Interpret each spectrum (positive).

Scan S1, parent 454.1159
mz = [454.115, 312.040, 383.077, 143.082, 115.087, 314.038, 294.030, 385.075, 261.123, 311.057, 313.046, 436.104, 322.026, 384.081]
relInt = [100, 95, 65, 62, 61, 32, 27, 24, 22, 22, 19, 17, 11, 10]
annotation = ["precursor", "C11H16Cl2NO5+", "C14H21Cl2N2O6+ loss of C3H5NO", "C6H11N2O2+", "C5H11N2O+", "", "C11H14Cl2NO4+", "", "", "C11H17Cl2N2O4+", "", "C17H24Cl2N3O6+ loss of H2O", "C12H14Cl2NO5+", ""]
ID: Likely formula C17H25Cl2N3O7 ([M+H]+, ion C17H26Cl2N3O7+). Eluted at 84 s.
Possible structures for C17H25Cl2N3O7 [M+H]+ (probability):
- 11% CC(N)C(=O)CC(NC1C2C(C(=O)CC(O)C2O)C(=O)OC1(C)C(Cl)Cl)C(N)=O
- 10% CC(N)C(=O)NC(C)C(=O)NC1C2C(=C(O)OC1(C)C(Cl)Cl)C(=O)CC(O)C2O (in silico)
- 79% not listed

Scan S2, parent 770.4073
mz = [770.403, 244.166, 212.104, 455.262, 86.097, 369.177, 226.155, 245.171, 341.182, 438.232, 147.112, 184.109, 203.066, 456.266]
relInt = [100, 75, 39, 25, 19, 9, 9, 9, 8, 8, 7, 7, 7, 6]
annotation = ["precursor", "C11H22N3O3+", "C9H14N3O3+", "", "C5H12N+", "", "C11H20N3O2+", "", "", "C15H32N7O8+", "C6H15N2O2+", "C8H14N3O2+", "", ""]
ID: Likely formula C33H55N9O12 ([M+H]+, ion C33H56N9O12+). Eluted at 91 s.
Possible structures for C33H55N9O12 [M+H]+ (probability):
- 6% CCC(C)C(NC(=O)C(CC(=O)O)NC(=O)C(N)CO)C(=O)N1CCCC1C(=O)NC(CC(N)=O)C(=O)N1CCCC1C(=O)NC(CCCCN)C(=O)O (in silico)
- 4% CC(C)CC(NC(=O)C(CC(=O)O)NC(=O)C(N)CO)C(=O)N1CCCC1C(=O)NC(CC(N)=O)C(=O)N1CCCC1C(=O)NC(CCCCN)C(=O)O (in silico)
- 90% not listed

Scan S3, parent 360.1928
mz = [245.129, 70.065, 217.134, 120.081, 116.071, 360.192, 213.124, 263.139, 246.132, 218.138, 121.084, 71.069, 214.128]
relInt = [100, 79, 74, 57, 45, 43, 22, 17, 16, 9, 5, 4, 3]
annotation = ["C14H17N2O2+", "C4H8N+", "C13H17N2O+", "C8H10N+", "C5H10NO2+", "precursor", "C10H17N2O3+", "C14H19N2O3+ loss of C5H7NO", "", "", "", "", ""]
ID: The ion is C19H26N3O4+. Possibly formed in the source. Eluted at 110 s.

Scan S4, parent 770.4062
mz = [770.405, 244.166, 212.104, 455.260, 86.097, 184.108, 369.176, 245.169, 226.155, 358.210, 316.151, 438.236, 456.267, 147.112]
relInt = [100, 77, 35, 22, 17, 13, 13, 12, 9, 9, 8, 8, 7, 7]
annotation = ["precursor", "C11H22N3O3+", "C9H14N3O3+", "", "C5H12N+", "C8H14N3O2+", "C15H29O10+", "", "C11H20N3O2+", "", "C13H22N3O6+", "C20H32N5O6+", "", "C6H15N2O2+"]
ID: Likely formula C33H55N9O12 ([M+H]+, ion C33H56N9O12+). Eluted at 102 s.
Possible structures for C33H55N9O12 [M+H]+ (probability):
- 6% CCC(C)C(NC(=O)C(CC(=O)O)NC(=O)C(N)CO)C(=O)N1CCCC1C(=O)NC(CC(N)=O)C(=O)N1CCCC1C(=O)NC(CCCCN)C(=O)O (in silico)
- 4% CC(C)CC(NC(=O)C(CC(=O)O)NC(=O)C(N)CO)C(=O)N1CCCC1C(=O)NC(CC(N)=O)C(=O)N1CCCC1C(=O)NC(CCCCN)C(=O)O (in silico)
- 90% not listed

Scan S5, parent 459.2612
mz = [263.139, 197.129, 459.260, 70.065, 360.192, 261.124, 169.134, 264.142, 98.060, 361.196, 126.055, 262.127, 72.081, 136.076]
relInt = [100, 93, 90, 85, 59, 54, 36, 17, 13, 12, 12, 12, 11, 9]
annotation = ["C14H19N2O3+", "C10H17N2O2+", "precursor", "C4H8N+", "C19H26N3O4+ loss of C5H9NO", "C14H17N2O3+", "C9H17N2O+", "", "C5H8NO+", "", "C6H8NO2+", "", "C4H10N+", "C8H10NO+"]
ID: Likely formula C24H34N4O5 ([M+H]+, ion C24H35N4O5+). Class: Polypeptides. Eluted at 107 s.
Possible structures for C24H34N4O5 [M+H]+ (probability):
- 22% CC(C)C(N)C(=O)N1CCCC1C(=O)N1CCCC1C(=O)NC(Cc1ccccc1)C(=O)O (in silico)
- 78% not listed

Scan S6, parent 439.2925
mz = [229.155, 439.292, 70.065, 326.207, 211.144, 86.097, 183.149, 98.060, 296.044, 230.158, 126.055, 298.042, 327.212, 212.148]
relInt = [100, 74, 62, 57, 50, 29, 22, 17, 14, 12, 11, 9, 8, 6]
annotation = ["C11H21N2O3+", "precursor", "C4H8N+", "C16H28N3O4+", "C11H19N2O2+", "C5H12N+", "C10H19N2O+", "C5H8NO+", "", "", "C6H8NO2+", "", "", ""]
ID: Likely formula C22H38N4O5 ([M+H]+, ion C22H39N4O5+). Eluted at 83 s.
Possible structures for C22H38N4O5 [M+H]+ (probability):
- 4% CCC(C)C(N)C(=O)N1CCCC1C(=O)N1CCCC1C(=O)NC(C(=O)O)C(C)CC (in silico)
- 4% CC(C)CC(N)C(=O)N1CCCC1C(=O)N1CCCC1C(=O)NC(CC(C)C)C(=O)O
- 3% CCC(C)C(NC(=O)C1CCCN1C(=O)C1CCCN1C(=O)C(N)CC(C)C)C(=O)O (in silico)
- 89% not listed

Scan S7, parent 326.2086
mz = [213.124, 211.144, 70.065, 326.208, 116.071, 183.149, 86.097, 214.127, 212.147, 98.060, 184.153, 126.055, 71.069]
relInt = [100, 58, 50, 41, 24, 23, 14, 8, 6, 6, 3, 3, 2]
annotation = ["C10H17N2O3+", "C11H19N2O2+", "C4H8N+", "precursor", "C5H10NO2+", "C10H19N2O+", "C5H12N+", "", "", "C5H8NO+", "", "", ""]
ID: The ion is C16H28N3O4+. Class: Polypeptides. Eluted at 94 s.

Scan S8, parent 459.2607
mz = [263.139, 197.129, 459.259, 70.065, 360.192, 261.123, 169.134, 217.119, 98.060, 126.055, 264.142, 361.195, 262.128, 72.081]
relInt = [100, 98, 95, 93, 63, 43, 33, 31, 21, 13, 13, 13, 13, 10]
annotation = ["C14H19N2O3+", "C10H17N2O2+", "precursor", "C4H8N+", "C19H26N3O4+ loss of C5H9NO", "C14H17N2O3+", "C9H17N2O+", "C9H17N2O4+", "C5H8NO+", "C6H8NO2+", "", "", "", "C4H10N+"]
ID: Likely formula C24H34N4O5 ([M+H]+, ion C24H35N4O5+). Eluted at 93 s.
Possible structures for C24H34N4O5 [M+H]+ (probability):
- 22% CC(C)C(N)C(=O)N1CCCC1C(=O)N1CCCC1C(=O)NC(Cc1ccccc1)C(=O)O (in silico)
- 78% not listed

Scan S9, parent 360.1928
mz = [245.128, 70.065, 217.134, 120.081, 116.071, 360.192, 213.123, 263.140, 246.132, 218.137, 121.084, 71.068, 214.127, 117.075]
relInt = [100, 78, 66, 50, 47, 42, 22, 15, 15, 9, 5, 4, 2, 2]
annotation = ["C14H17N2O2+", "C4H8N+", "C13H17N2O+", "C8H10N+", "C5H10NO2+", "precursor", "C10H17N2O3+", "C14H19N2O3+ loss of C5H7NO", "", "", "", "", "", ""]
ID: The ion is C19H26N3O4+. Possibly formed in the source. Eluted at 107 s.

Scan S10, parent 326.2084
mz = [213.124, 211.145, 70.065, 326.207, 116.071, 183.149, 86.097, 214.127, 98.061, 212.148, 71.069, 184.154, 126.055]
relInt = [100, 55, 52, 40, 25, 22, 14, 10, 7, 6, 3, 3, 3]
annotation = ["C10H17N2O3+", "C11H19N2O2+", "C4H8N+", "precursor", "C5H10NO2+", "C10H19N2O+", "C5H12N+", "", "C5H8NO+", "", "", "", ""]
ID: The ion is C16H28N3O4+. Eluted at 96 s.

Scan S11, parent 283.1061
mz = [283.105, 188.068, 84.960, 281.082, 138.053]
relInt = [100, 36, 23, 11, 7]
annotation = ["precursor", "C9H11NNaO2+ loss of C5H5NO", "", "", "C5H9NNaO2+"]
ID: [M+Na]+ of C14H16N2O3: cyclo(tyrosyl-prolyl), O=C1NC(Cc2ccc(O)cc2)C(=O)N2CCCC12, or an isomer much like it. This ion alone may not settle the call. Eluted at 105 s.

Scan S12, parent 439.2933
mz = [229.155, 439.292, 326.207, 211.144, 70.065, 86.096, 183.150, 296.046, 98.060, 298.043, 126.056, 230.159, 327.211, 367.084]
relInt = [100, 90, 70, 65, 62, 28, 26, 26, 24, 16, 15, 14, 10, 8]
annotation = ["C11H21N2O3+", "precursor", "C16H28N3O4+", "C11H19N2O2+", "C4H8N+", "C5H12N+", "C10H19N2O+", "", "C5H8NO+", "", "C6H8NO2+", "", "", ""]
ID: Likely formula C22H38N4O5 ([M+H]+, ion C22H39N4O5+). Eluted at 100 s.
Possible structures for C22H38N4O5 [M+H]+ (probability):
- 4% CCC(C)C(N)C(=O)N1CCCC1C(=O)N1CCCC1C(=O)NC(C(=O)O)C(C)CC (in silico)
- 4% CC(C)CC(N)C(=O)N1CCCC1C(=O)N1CCCC1C(=O)NC(CC(C)C)C(=O)O
- 3% CCC(C)C(NC(=O)C1CCCN1C(=O)C1CCCN1C(=O)C(N)CC(C)C)C(=O)O (in silico)
- 89% not listed

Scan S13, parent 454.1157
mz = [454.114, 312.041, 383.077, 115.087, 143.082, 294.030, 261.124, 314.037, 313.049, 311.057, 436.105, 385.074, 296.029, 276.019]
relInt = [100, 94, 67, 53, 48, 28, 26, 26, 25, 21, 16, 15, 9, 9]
annotation = ["precursor", "C11H16Cl2NO5+", "C14H21Cl2N2O6+ loss of C3H5NO", "C5H11N2O+", "C6H11N2O2+", "C11H14Cl2NO4+", "C14H17N2O3+", "", "C14H14ClO6+", "C11H17Cl2N2O4+", "C17H24Cl2N3O6+ loss of H2O", "", "C8H11ClN3O7+", "C11H12Cl2NO3+"]
ID: Likely formula C17H25Cl2N3O7 ([M+H]+, ion C17H26Cl2N3O7+). Eluted at 97 s.
Possible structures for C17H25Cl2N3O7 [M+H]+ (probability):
- 11% CC(N)C(=O)CC(NC1C2C(C(=O)CC(O)C2O)C(=O)OC1(C)C(Cl)Cl)C(N)=O
- 10% CC(N)C(=O)NC(C)C(=O)NC1C2C(=C(O)OC1(C)C(Cl)Cl)C(=O)CC(O)C2O (in silico)
- 79% not listed

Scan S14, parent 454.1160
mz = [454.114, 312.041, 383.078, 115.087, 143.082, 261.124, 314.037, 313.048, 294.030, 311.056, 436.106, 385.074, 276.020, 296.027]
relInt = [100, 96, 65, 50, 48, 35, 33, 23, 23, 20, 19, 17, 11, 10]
annotation = ["precursor", "C11H16Cl2NO5+", "C14H21Cl2N2O6+ loss of C3H5NO", "C5H11N2O+", "C6H11N2O2+", "C14H17N2O3+", "", "C14H14ClO6+", "C11H14Cl2NO4+", "C11H17Cl2N2O4+", "C17H24Cl2N3O6+ loss of H2O", "", "C11H12Cl2NO3+", ""]
ID: Likely formula C17H25Cl2N3O7 ([M+H]+, ion C17H26Cl2N3O7+). Eluted at 100 s.
Possible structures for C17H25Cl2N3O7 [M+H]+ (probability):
- 11% CC(N)C(=O)CC(NC1C2C(C(=O)CC(O)C2O)C(=O)OC1(C)C(Cl)Cl)C(N)=O
- 10% CC(N)C(=O)NC(C)C(=O)NC1C2C(=C(O)OC1(C)C(Cl)Cl)C(=O)CC(O)C2O (in silico)
- 79% not listed

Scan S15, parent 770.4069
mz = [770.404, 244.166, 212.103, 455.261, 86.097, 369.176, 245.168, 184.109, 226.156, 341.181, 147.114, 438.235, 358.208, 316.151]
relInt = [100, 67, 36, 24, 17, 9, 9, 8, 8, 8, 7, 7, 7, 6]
annotation = ["precursor", "C11H22N3O3+", "C9H14N3O3+", "", "C5H12N+", "C15H29O10+", "", "C8H14N3O2+", "C11H20N3O2+", "C14H29O9+", "C6H15N2O2+", "", "", "C13H22N3O6+"]
ID: Likely formula C33H55N9O12 ([M+H]+, ion C33H56N9O12+). Eluted at 97 s.
Possible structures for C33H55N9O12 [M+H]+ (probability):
- 6% CCC(C)C(NC(=O)C(CC(=O)O)NC(=O)C(N)CO)C(=O)N1CCCC1C(=O)NC(CC(N)=O)C(=O)N1CCCC1C(=O)NC(CCCCN)C(=O)O (in silico)
- 4% CC(C)CC(NC(=O)C(CC(=O)O)NC(=O)C(N)CO)C(=O)N1CCCC1C(=O)NC(CC(N)=O)C(=O)N1CCCC1C(=O)NC(CCCCN)C(=O)O (in silico)
- 90% not listed

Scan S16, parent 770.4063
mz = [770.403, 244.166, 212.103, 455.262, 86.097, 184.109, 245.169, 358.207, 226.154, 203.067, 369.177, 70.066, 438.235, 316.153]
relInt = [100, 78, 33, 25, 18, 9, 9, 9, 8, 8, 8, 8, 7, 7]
annotation = ["precursor", "C11H22N3O3+", "C9H14N3O3+", "", "C5H12N+", "C8H14N3O2+", "", "C14H32NO9+", "C9H18N6O+•", "C7H11N2O5+", "", "C4H8N+", "", "C14H18N7O2+"]
ID: Likely formula C33H55N9O12 ([M+H]+, ion C33H56N9O12+). Eluted at 95 s.
Possible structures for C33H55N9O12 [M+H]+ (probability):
- 6% CCC(C)C(NC(=O)C(CC(=O)O)NC(=O)C(N)CO)C(=O)N1CCCC1C(=O)NC(CC(N)=O)C(=O)N1CCCC1C(=O)NC(CCCCN)C(=O)O (in silico)
- 4% CC(C)CC(NC(=O)C(CC(=O)O)NC(=O)C(N)CO)C(=O)N1CCCC1C(=O)NC(CC(N)=O)C(=O)N1CCCC1C(=O)NC(CCCCN)C(=O)O (in silico)
- 90% not listed

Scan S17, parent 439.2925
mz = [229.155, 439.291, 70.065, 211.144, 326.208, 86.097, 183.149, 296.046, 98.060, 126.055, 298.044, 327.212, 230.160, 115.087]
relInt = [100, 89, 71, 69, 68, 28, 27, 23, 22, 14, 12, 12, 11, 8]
annotation = ["C11H21N2O3+", "precursor", "C4H8N+", "C11H19N2O2+", "C16H28N3O4+", "C5H12N+", "C10H19N2O+", "", "C5H8NO+", "C6H8NO2+", "", "", "", "C5H11N2O+"]
ID: Likely formula C22H38N4O5 ([M+H]+, ion C22H39N4O5+). Eluted at 97 s.
Possible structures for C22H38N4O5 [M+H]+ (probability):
- 4% CCC(C)C(N)C(=O)N1CCCC1C(=O)N1CCCC1C(=O)NC(C(=O)O)C(C)CC (in silico)
- 4% CC(C)CC(N)C(=O)N1CCCC1C(=O)N1CCCC1C(=O)NC(CC(C)C)C(=O)O
- 3% CCC(C)C(NC(=O)C1CCCN1C(=O)C1CCCN1C(=O)C(N)CC(C)C)C(=O)O (in silico)
- 89% not listed

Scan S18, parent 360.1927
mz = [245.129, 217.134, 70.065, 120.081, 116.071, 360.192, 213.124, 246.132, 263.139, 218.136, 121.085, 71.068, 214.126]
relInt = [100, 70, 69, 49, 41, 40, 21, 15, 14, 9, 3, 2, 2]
annotation = ["C14H17N2O2+", "C13H17N2O+", "C4H8N+", "C8H10N+", "C5H10NO2+", "precursor", "C10H17N2O3+", "", "C14H19N2O3+ loss of C5H7NO", "", "", "", ""]
ID: The ion is C19H26N3O4+. Possibly formed in the source. Eluted at 108 s.

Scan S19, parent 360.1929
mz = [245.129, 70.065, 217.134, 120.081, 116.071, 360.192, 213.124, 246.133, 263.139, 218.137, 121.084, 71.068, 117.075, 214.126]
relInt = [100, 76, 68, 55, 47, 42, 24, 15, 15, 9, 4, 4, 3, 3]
annotation = ["C14H17N2O2+", "C4H8N+", "C13H17N2O+", "C8H10N+", "C5H10NO2+", "precursor", "C10H17N2O3+", "", "C14H19N2O3+ loss of C5H7NO", "", "", "", "", ""]
ID: The ion is C19H26N3O4+. Class: Polypeptides. Eluted at 94 s.

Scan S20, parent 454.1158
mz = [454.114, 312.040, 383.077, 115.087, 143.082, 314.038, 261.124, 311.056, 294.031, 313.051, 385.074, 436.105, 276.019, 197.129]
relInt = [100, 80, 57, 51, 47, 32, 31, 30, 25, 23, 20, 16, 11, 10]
annotation = ["precursor", "C11H16Cl2NO5+", "C14H21Cl2N2O6+ loss of C3H5NO", "C5H11N2O+", "C6H11N2O2+", "", "C14H17N2O3+", "C11H17Cl2N2O4+", "C11H14Cl2NO4+", "C14H15Cl2N2O2+", "", "C17H24Cl2N3O6+ loss of H2O", "C11H12Cl2NO3+", "C10H17N2O2+"]
ID: Likely formula C17H25Cl2N3O7 ([M+H]+, ion C17H26Cl2N3O7+). Eluted at 98 s.
Possible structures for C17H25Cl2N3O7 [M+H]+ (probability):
- 11% CC(N)C(=O)CC(NC1C2C(C(=O)CC(O)C2O)C(=O)OC1(C)C(Cl)Cl)C(N)=O
- 10% CC(N)C(=O)NC(C)C(=O)NC1C2C(=C(O)OC1(C)C(Cl)Cl)C(=O)CC(O)C2O (in silico)
- 79% not listed

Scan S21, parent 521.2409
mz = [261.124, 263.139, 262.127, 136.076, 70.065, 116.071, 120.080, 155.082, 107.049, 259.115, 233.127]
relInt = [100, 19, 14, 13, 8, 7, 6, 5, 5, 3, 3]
annotation = ["C14H17N2O3+", "C14H19N2O3+", "", "C8H10NO+", "C4H8N+", "C5H10NO2+", "C8H10N+", "C7H11N2O2+", "C7H7O+", "", ""]
ID: The ion is C28H33N4O6+. Eluted at 111 s.

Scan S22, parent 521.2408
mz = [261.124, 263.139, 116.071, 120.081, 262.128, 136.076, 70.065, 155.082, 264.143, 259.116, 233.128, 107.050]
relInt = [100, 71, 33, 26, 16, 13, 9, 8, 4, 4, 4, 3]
annotation = ["C14H17N2O3+", "C14H19N2O3+", "C5H10NO2+", "C8H10N+", "", "C8H10NO+", "C4H8N+", "C7H11N2O2+", "", "", "", ""]
ID: The ion is C28H33N4O6+. Class: Carboxylic acids and derivatives. Eluted at 104 s.

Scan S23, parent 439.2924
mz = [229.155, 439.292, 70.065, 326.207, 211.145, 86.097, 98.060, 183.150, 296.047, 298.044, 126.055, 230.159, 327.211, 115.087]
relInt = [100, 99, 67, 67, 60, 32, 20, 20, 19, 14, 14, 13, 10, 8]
annotation = ["C11H21N2O3+", "precursor", "C4H8N+", "C16H28N3O4+", "C11H19N2O2+", "C5H12N+", "C5H8NO+", "C10H19N2O+", "", "", "C6H8NO2+", "", "", "C5H11N2O+"]
ID: Likely formula C22H38N4O5 ([M+H]+, ion C22H39N4O5+). Eluted at 99 s.
Possible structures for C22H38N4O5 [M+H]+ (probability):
- 4% CCC(C)C(N)C(=O)N1CCCC1C(=O)N1CCCC1C(=O)NC(C(=O)O)C(C)CC (in silico)
- 4% CC(C)CC(N)C(=O)N1CCCC1C(=O)N1CCCC1C(=O)NC(CC(C)C)C(=O)O
- 3% CCC(C)C(NC(=O)C1CCCN1C(=O)C1CCCN1C(=O)C(N)CC(C)C)C(=O)O (in silico)
- 89% not listed

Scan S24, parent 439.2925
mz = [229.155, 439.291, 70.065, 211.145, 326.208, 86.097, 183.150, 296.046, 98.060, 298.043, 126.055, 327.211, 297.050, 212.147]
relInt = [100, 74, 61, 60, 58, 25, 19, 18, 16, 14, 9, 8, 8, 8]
annotation = ["C11H21N2O3+", "precursor", "C4H8N+", "C11H19N2O2+", "C16H28N3O4+", "C5H12N+", "C10H19N2O+", "", "C5H8NO+", "", "C6H8NO2+", "", "", ""]
ID: Likely formula C22H38N4O5 ([M+H]+, ion C22H39N4O5+). Eluted at 112 s.
Possible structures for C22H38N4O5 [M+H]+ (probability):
- 4% CCC(C)C(N)C(=O)N1CCCC1C(=O)N1CCCC1C(=O)NC(C(=O)O)C(C)CC (in silico)
- 4% CC(C)CC(N)C(=O)N1CCCC1C(=O)N1CCCC1C(=O)NC(CC(C)C)C(=O)O
- 3% CCC(C)C(NC(=O)C1CCCN1C(=O)C1CCCN1C(=O)C(N)CC(C)C)C(=O)O (in silico)
- 89% not listed

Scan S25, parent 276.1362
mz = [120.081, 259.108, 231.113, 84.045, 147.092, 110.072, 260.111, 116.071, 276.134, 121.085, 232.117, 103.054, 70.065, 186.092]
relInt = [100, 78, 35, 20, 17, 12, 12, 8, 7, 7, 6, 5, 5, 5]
annotation = ["C8H10N+", "C14H15N2O3+ loss of NH3", "C13H15N2O2+ loss of CH3NO", "C4H6NO+", "C9H11N2+", "C5H8N3+", "", "C5H10NO2+", "precursor", "", "", "C8H7+", "C4H8N+", "C12H12NO+ loss of C2H6N2O2"]
ID: The ion is C14H18N3O3+. Eluted at 85 s.
Possible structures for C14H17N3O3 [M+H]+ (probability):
- 30% Cyclo(S-Phe-S-Gln), NC(=O)CCC1NC(=O)C(Cc2ccccc2)NC1=O
- 70% not listed

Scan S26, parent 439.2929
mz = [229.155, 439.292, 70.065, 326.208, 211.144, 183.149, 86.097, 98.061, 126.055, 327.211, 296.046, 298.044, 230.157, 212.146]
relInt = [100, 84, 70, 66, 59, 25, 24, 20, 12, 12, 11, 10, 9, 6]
annotation = ["C11H21N2O3+", "precursor", "C4H8N+", "C16H28N3O4+", "C11H19N2O2+", "C10H19N2O+", "C5H12N+", "C5H8NO+", "C6H8NO2+", "", "", "", "", ""]
ID: Likely formula C22H38N4O5 ([M+H]+, ion C22H39N4O5+). Eluted at 84 s.
Possible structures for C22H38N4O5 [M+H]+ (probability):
- 4% CCC(C)C(N)C(=O)N1CCCC1C(=O)N1CCCC1C(=O)NC(C(=O)O)C(C)CC (in silico)
- 4% CC(C)CC(N)C(=O)N1CCCC1C(=O)N1CCCC1C(=O)NC(CC(C)C)C(=O)O
- 3% CCC(C)C(NC(=O)C1CCCN1C(=O)C1CCCN1C(=O)C(N)CC(C)C)C(=O)O (in silico)
- 89% not listed

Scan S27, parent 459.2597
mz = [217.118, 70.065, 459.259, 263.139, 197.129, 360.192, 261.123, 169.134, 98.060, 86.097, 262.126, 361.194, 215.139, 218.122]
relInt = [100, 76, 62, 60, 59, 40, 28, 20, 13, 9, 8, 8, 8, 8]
annotation = ["C9H17N2O4+", "C4H8N+", "precursor", "C14H19N2O3+", "C10H17N2O2+", "C19H26N3O4+ loss of C5H9NO", "", "C9H17N2O+", "C5H8NO+", "C5H12N+", "", "", "C10H19N2O3+", ""]
ID: Likely formula C24H34N4O5 ([M+H]+, ion C24H35N4O5+). Eluted at 96 s.
Possible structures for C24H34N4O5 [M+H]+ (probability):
- 22% CC(C)C(N)C(=O)N1CCCC1C(=O)N1CCCC1C(=O)NC(Cc1ccccc1)C(=O)O (in silico)
- 78% not listed

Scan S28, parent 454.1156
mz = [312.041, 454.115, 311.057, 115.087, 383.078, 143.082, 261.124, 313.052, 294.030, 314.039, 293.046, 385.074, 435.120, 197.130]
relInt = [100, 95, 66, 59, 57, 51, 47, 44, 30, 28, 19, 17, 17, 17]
annotation = ["C11H16Cl2NO5+", "precursor", "C11H17Cl2N2O4+", "C5H11N2O+", "C14H21Cl2N2O6+ loss of C3H5NO", "C6H11N2O2+", "C14H17N2O3+", "", "C11H14Cl2NO4+", "", "C11H15Cl2N2O3+", "", "", ""]
ID: Likely formula C17H25Cl2N3O7 ([M+H]+, ion C17H26Cl2N3O7+). Eluted at 112 s.
Possible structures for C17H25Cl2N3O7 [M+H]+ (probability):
- 11% CC(N)C(=O)CC(NC1C2C(C(=O)CC(O)C2O)C(=O)OC1(C)C(Cl)Cl)C(N)=O
- 10% CC(N)C(=O)NC(C)C(=O)NC1C2C(=C(O)OC1(C)C(Cl)Cl)C(=O)CC(O)C2O (in silico)
- 79% not listed

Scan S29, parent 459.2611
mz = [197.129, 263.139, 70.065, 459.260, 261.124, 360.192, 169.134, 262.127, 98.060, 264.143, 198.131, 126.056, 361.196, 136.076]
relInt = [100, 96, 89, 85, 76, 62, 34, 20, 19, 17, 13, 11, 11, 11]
annotation = ["C10H17N2O2+", "C14H19N2O3+", "C4H8N+", "precursor", "C14H17N2O3+", "C19H26N3O4+ loss of C5H9NO", "C9H17N2O+", "", "C5H8NO+", "", "", "C6H8NO2+", "", "C8H10NO+"]
ID: Likely formula C24H34N4O5 ([M+H]+, ion C24H35N4O5+). Eluted at 110 s.
Possible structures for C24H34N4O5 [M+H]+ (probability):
- 19% CC(C)C(N)C(=O)N1CCCC1C(=O)N1CCCC1C(=O)NC(Cc1ccccc1)C(=O)O (in silico)
- 81% not listed

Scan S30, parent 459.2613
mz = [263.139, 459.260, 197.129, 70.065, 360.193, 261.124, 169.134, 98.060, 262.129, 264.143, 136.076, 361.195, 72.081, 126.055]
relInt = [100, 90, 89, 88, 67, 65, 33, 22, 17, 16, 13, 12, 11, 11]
annotation = ["C14H19N2O3+", "precursor", "C10H17N2O2+", "C4H8N+", "C19H26N3O4+ loss of C5H9NO", "C14H17N2O3+", "C9H17N2O+", "C5H8NO+", "", "", "C8H10NO+", "", "C4H10N+", "C6H8NO2+"]
ID: Likely formula C24H34N4O5 ([M+H]+, ion C24H35N4O5+). Class: Polypeptides. Eluted at 109 s.
Possible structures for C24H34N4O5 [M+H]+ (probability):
- 22% CC(C)C(N)C(=O)N1CCCC1C(=O)N1CCCC1C(=O)NC(Cc1ccccc1)C(=O)O (in silico)
- 78% not listed

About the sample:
Organism: Burkholderia
Instrument: impact
Sample metadata: extract: solid-phase extraction; medium: LB; strain: Burkholderia multivorans CF-1; time: 24 h
Data set: Burkholderia trimethoprim LB
MassIVE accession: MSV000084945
